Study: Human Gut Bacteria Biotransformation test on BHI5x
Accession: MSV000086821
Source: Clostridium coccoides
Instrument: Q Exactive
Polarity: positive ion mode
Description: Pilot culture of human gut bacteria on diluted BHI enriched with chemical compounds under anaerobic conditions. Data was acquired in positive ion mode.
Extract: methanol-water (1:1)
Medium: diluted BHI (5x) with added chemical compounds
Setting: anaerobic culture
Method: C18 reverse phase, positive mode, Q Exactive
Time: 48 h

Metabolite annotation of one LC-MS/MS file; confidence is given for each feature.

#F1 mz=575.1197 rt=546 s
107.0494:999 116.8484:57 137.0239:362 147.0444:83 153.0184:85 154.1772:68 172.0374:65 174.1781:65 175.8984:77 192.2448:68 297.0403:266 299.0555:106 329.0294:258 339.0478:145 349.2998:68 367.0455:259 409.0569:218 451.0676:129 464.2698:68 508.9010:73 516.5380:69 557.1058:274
C30H23O12+; most likely C30H22O12 as [M+H]+. No structure assigned. Confidence 0.94.
Fragment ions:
  451.0676 = C23H15O10+
  409.0569 = C21H13O9+
  367.0455 = C19H11O8+
  329.0294 = C16H9O8+
  299.0555 = C16H11O6+
  297.0403 = C16H9O6+
  153.0184 = C7H5O4+
  147.0444 = C9H7O2+
  137.0239 = C7H5O3+
  107.0494 = C7H7O+

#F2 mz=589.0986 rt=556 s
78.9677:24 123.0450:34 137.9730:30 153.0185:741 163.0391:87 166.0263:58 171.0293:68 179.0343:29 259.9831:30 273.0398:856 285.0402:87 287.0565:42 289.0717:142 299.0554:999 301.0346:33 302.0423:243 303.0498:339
Composition C30H21O13+; not identified further. Confidence 0.95.
Fragment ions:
  303.0498 = C15H11O7+
  302.0423 = C15H10O7+•
  299.0554 = C16H11O6+
  289.0717 = C15H13O6+
  287.0565 = C15H11O6+
  285.0402 = C15H9O6+
  273.0398 = C14H9O6+
  171.0293 = C7H7O5+
  163.0391 = C9H7O3+
  153.0185 = C7H5O4+

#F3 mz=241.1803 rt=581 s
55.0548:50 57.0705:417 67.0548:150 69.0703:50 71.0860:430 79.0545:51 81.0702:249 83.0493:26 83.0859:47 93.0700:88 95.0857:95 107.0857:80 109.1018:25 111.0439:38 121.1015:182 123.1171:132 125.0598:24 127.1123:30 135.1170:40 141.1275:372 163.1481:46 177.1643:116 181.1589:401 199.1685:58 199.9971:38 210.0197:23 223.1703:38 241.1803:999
Composition C14H25O3+; not identified further. Confidence 1.00.
Fragment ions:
  241.1803 = precursor
  223.1703 = C14H23O2+ (loss of H2O)
  181.1589 = C12H21O+ (loss of C2H4O2)
  177.1643 = C13H21+ (loss of CH2O2 + H2O)
  163.1481 = C12H19+ (loss of C2H6O3)
  141.1275 = C9H17O+
  135.1170 = C10H15+
  127.1123 = C8H15O+
  125.0598 = C7H9O2+
  123.1171 = C9H15+
  121.1015 = C9H13+
  111.0439 = C6H7O2+
  109.1018 = C8H13+
  107.0857 = C8H11+
  95.0857 = C7H11+
  93.0700 = C7H9+
  83.0859 = C6H11+
  83.0493 = C5H7O+
  81.0702 = C6H9+
  79.0545 = C6H7+
  71.0860 = C5H11+
  69.0703 = C5H9+
  67.0548 = C5H7+
  57.0705 = C4H9+
  55.0548 = C4H7+

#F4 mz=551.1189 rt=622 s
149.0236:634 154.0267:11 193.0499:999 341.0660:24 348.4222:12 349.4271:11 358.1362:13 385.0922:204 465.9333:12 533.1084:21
Composition C28H23O12+; not identified further. Likely class: Carboxylic acids and derivatives. Confidence 0.99.
Fragment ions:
  385.0922 = C20H17O8+
  193.0499 = C10H9O4+
  149.0236 = C8H5O3+

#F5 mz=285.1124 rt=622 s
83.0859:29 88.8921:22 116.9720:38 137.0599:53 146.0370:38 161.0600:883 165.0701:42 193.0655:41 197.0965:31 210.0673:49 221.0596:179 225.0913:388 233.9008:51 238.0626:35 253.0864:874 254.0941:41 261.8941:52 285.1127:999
Composition C17H17O4+; not identified further. Confidence 1.00.
Fragment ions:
  285.1127 = precursor
  253.0864 = C16H13O3+ (loss of CH4O)
  225.0913 = C15H13O2+ (loss of C2H4O2)
  221.0596 = C15H9O2+ (loss of C2H8O2)
  193.0655 = C14H9O+ (loss of C3H8O3)
  165.0701 = C13H9+
  161.0600 = C10H9O2+
  137.0599 = C8H9O2+

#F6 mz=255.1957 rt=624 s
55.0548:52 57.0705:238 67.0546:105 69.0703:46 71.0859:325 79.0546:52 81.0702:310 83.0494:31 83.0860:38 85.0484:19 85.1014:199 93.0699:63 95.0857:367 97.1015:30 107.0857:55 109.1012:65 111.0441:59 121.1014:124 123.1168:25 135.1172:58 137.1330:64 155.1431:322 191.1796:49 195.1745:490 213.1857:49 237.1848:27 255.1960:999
Composition C15H27O3+; not identified further. Confidence 1.00.
Possible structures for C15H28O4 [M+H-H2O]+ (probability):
  CCCCCCCCCC(=O)CCC(O)CC(=O)O (in silico): 12%
  5-[(1S)-1,5-dihydroxyundecyl]oxolan-2-one, CCCCCCC(O)CCCC(O)C1CCC(=O)O1: 3%
  none of these: 85%
Fragment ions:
  255.1960 = precursor
  237.1848 = C15H25O2+ (loss of H2O)
  213.1857 = C13H25O2+ (loss of C2H2O)
  195.1745 = C13H23O+ (loss of C2H4O2)
  191.1796 = C14H23+ (loss of CH2O2 + H2O)
  155.1431 = C10H19O+
  137.1330 = C10H17+
  135.1172 = C10H15+
  123.1168 = C9H15+
  121.1014 = C9H13+
  111.0441 = C6H7O2+
  109.1012 = C8H13+
  107.0857 = C8H11+
  97.1015 = C7H13+
  95.0857 = C7H11+
  93.0699 = C7H9+
  85.1014 = C6H13+
  83.0860 = C6H11+
  83.0494 = C5H7O+
  81.0702 = C6H9+
  79.0546 = C6H7+
  71.0859 = C5H11+
  69.0703 = C5H9+
  67.0546 = C5H7+
  57.0705 = C4H9+
  55.0548 = C4H7+

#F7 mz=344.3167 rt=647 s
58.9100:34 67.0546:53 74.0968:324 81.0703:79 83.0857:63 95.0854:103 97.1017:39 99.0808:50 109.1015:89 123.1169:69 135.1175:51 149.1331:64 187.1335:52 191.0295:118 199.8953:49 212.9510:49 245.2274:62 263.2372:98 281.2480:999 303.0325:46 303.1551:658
Composition C20H42NO3+; not identified further. Confidence 0.99.
Fragment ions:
  281.2480 = C18H33O2+ (loss of C2H9NO)
  263.2372 = C18H31O+ (loss of C2H11NO2)
  245.2274 = C18H29+ (loss of C2H13NO3)
  187.1335 = C10H19O3+
  149.1331 = C11H17+
  135.1175 = C10H15+
  123.1169 = C9H15+
  109.1015 = C8H13+
  99.0808 = C6H11O+
  95.0854 = C7H11+
  83.0857 = C6H11+
  81.0703 = C6H9+
  67.0546 = C5H7+

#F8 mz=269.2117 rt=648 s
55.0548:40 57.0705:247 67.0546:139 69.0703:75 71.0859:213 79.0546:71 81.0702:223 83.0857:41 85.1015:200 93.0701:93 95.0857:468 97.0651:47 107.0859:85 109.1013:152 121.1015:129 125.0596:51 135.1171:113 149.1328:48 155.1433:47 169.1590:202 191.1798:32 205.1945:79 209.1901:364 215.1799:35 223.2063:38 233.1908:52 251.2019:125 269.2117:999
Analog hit: 8-hydroxy-8-(3-octyloxiran-2-yl)octanoic acid | CCCCCCCCC1OC1C(O)CCCCCCC(=O)O | [M+H-H2O]+ | delta -28.0313 | -C2H4. Ion formula C16H29O3+. The formula is firmer than the structure.
Fragment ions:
  269.2117 = precursor
  251.2019 = C16H27O2+ (loss of H2O)
  233.1908 = C16H25O+ (loss of 2 H2O)
  223.2063 = C15H27O+ (loss of CH2O2)
  215.1799 = C16H23+ (loss of 3 H2O)
  205.1945 = C15H25+ (loss of CH2O2 + H2O)
  155.1433 = C10H19O+
  149.1328 = C11H17+
  135.1171 = C10H15+
  121.1015 = C9H13+
  109.1013 = C8H13+
  107.0859 = C8H11+
  97.0651 = C6H9O+
  95.0857 = C7H11+
  93.0701 = C7H9+
  85.1015 = C6H13+
  83.0857 = C6H11+
  81.0702 = C6H9+
  79.0546 = C6H7+
  71.0859 = C5H11+
  69.0703 = C5H9+
  67.0546 = C5H7+
  57.0705 = C4H9+
  55.0548 = C4H7+

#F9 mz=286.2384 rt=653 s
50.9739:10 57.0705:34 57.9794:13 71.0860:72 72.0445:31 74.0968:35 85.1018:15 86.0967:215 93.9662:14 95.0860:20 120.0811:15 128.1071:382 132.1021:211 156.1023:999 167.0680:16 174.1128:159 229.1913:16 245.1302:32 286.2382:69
C16H32NO3+; most likely C16H31NO3 as [M+H]+. No structure assigned. Likely class: Carboxylic acids and derivatives. Confidence 0.99.
Possible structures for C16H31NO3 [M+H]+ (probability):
  Leu-C10:0, CCCCCCCCCC(=O)NC(CC(C)C)C(=O)O: 41%
  none of these: 59%
Fragment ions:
  286.2382 = precursor
  174.1128 = C8H16NO3+
  156.1023 = C8H14NO2+
  132.1021 = C6H14NO2+
  128.1071 = C7H14NO+
  86.0967 = C5H12N+
  71.0860 = C5H11+

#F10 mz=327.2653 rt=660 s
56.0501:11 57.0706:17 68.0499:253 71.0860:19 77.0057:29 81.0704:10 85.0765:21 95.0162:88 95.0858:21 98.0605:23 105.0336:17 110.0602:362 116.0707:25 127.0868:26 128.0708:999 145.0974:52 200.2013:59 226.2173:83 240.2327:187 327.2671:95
Level 4: C18H34N2O3 | [M+H]+.
Fragment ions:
  327.2671 = precursor
  240.2327 = C15H30NO+ (loss of C3H5NO2)
  226.2173 = C14H28NO+
  200.2013 = C12H26NO+
  145.0974 = C6H13N2O2+
  128.0708 = C6H10NO2+
  110.0602 = C6H8NO+
  68.0499 = C4H6N+

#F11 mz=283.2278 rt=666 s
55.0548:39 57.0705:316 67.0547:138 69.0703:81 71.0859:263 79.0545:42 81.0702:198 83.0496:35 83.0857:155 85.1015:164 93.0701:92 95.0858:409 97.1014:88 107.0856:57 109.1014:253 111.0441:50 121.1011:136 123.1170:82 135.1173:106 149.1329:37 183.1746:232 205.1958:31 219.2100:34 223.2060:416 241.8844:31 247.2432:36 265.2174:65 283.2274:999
Composition C17H31O3+; not identified further. Confidence 0.99.
Fragment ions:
  283.2274 = precursor
  265.2174 = C17H29O2+ (loss of H2O)
  223.2060 = C15H27O+ (loss of C2H4O2)
  205.1958 = C15H25+ (loss of C2H6O3)
  183.1746 = C12H23O+
  149.1329 = C11H17+
  135.1173 = C10H15+
  123.1170 = C9H15+
  121.1011 = C9H13+
  111.0441 = C6H7O2+
  109.1014 = C8H13+
  107.0856 = C8H11+
  97.1014 = C7H13+
  95.0858 = C7H11+
  93.0701 = C7H9+
  85.1015 = C6H13+
  83.0857 = C6H11+
  83.0496 = C5H7O+
  81.0702 = C6H9+
  79.0545 = C6H7+
  71.0859 = C5H11+
  69.0703 = C5H9+
  67.0547 = C5H7+
  57.0705 = C4H9+
  55.0548 = C4H7+

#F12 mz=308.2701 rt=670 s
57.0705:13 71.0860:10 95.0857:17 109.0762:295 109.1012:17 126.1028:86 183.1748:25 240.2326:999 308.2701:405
C18H34N3O+; most likely C18H33N3O as [M+H]+. No structure assigned. Likely class: Fatty Acyls. Confidence 0.99.
Possible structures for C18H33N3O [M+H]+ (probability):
  CCCCCCCCCCCC(=O)NCCCn1cccn1 (in silico): 15%
  N-(3-imidazol-1-ylpropyl)dodecanamide, CCCCCCCCCCCC(=O)NCCCn1ccnc1: 3%
  none of these: 82%
Fragment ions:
  308.2701 = precursor
  240.2326 = C15H30NO+ (loss of C3H4N2)
  126.1028 = C6H12N3+
  109.0762 = C6H9N2+

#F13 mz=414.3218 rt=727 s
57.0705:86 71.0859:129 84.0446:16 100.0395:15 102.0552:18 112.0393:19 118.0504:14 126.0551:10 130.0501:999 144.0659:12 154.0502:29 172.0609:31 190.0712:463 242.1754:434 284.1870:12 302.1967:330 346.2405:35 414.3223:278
C23H44NO5+; most likely C23H43NO5 as [M+H]+. No structure assigned. Confidence 0.96.
Fragment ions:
  414.3223 = precursor
  302.1967 = C15H28NO5+
  242.1754 = C13H24NO3+
  190.0712 = C7H12NO5+
  130.0501 = C5H8NO3+
  71.0859 = C5H11+
  57.0705 = C4H9+

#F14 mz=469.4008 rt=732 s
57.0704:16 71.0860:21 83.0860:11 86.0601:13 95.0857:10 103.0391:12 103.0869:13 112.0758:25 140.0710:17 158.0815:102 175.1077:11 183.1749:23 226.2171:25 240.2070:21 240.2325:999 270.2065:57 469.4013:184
Formula C27H52N2O4 ([M+H]+), rings plus double bonds: 3. No structure assigned.
Fragment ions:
  469.4013 = precursor
  270.2065 = C15H28NO3+
  240.2325 = C15H30NO+
  158.0815 = C7H12NO3+

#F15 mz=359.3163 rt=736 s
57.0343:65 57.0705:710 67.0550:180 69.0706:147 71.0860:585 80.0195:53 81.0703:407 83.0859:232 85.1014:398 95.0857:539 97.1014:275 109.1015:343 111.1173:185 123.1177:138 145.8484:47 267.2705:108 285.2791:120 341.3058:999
[M+H]+ of MG 18:0, C21H42O4; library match, given at the level the spectrum supports. (monoacylglycerol).
Fragment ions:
  341.3058 = C21H41O3+ (loss of H2O)
  285.2791 = C18H37O2+ (loss of C3H6O2)
  123.1177 = C9H15+
  111.1173 = C8H15+
  109.1015 = C8H13+
  97.1014 = C7H13+
  95.0857 = C7H11+
  85.1014 = C6H13+
  83.0859 = C6H11+
  81.0703 = C6H9+
  71.0860 = C5H11+
  69.0706 = C5H9+
  67.0550 = C5H7+
  57.0705 = C4H9+
  57.0343 = C3H5O+
